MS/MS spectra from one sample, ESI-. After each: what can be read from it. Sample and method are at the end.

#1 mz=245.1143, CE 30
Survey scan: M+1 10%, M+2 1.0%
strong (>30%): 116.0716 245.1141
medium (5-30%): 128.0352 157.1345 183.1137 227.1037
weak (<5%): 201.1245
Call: [M-H]- of C10H18N2O5. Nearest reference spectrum Val-Glu, CC(C)C(N)C(=O)NC(CCC(=O)O)C(=O)O; the fit is partial, so an isomer is as likely. Class: Carboxylic acids and derivatives. Eluted at 96 s.
Peaks: 245.1141 C10H17N2O5- (precursor); 227.1037 C10H15N2O4-; 201.1245 C9H17N2O3-; 183.1137 C9H15N2O2-; 157.1345 C8H17N2O-; 128.0352 C5H6NO3-; 116.0716 C5H10NO2-

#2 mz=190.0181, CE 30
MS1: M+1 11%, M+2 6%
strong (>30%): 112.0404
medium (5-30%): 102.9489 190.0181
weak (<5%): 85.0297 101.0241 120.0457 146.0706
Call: Ion C6H8NO4S-, likely [M-H]- of C6H9NO4S; structure open. Likely class: Carboxylic acids and derivatives. Estimated probability 0.98. Eluted at 95 s.
Peaks: 190.0181 C6H8NO4S- (precursor); 112.0404 C5H6NO2-; 101.0241 C4H5O3-
Chance of each structure for C6H9NO4S [M-H]-: 0.14 2-methyl-1,3-thiazolidine-2,4-dicarboxylic acid, CC1(C(=O)O)NC(C(=O)O)CS1; 0.11 2-(2-oxopropanoylamino)-3-sulfanylpropanoic acid, CC(=O)C(=O)NC(CS)C(=O)O (in silico); 0.75 not listed

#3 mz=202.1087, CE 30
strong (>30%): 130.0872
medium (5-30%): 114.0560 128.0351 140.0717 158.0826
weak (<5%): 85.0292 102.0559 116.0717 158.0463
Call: Ion C9H16NO4-, likely [M-H]- of C9H17NO4; structure open. Likely class: Carboxylic acids and derivatives. Estimated probability 0.94. Eluted at 96 s.
Peaks: 158.0826 C7H12NO3-; 158.0463 C6H8NO4-; 140.0717 C7H10NO2-; 130.0872 C6H12NO2-; 128.0351 C5H6NO3-; 116.0717 C5H10NO2-; 114.0560 C5H8NO2-; 102.0559 C4H8NO2-
Chance of each structure for C9H17NO4 [M-H]-: 0.10 2-(2-carboxyethylamino)-4-methylpentanoic acid, CC(C)CC(NCCC(=O)O)C(=O)O; 0.04 2-(2-carboxyethylamino)-3-methylpentanoic acid, CCC(C)C(NCCC(=O)O)C(=O)O; 0.86 not listed

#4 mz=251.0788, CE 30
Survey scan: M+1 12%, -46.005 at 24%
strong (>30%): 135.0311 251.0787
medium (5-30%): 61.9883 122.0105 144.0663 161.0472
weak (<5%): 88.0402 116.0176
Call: Ion formula C10H11N4O4-; adduct and structure open. Likely class: Purine nucleosides. Estimated probability 1.00. Eluted at 97 s.
Peaks: 251.0787 C10H11N4O4- (precursor); 161.0472 C7H5N4O-; 135.0311 C5H3N4O-

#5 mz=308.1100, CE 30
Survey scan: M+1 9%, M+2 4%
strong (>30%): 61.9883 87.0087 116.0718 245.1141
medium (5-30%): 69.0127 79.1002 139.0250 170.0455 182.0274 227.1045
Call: Ion formula probably C10H18N3O8-. Likely class: Carboxylic acids and derivatives. Estimated probability 0.73. Eluted at 95 s.
Peaks: 170.0455 C7H8NO4-; 139.0250 C3H7O6-; 116.0718 C5H10NO2-; 87.0087 C3H3O3-

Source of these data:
Instrument: Thermo Scientific Q Exactive Plus
MassIVE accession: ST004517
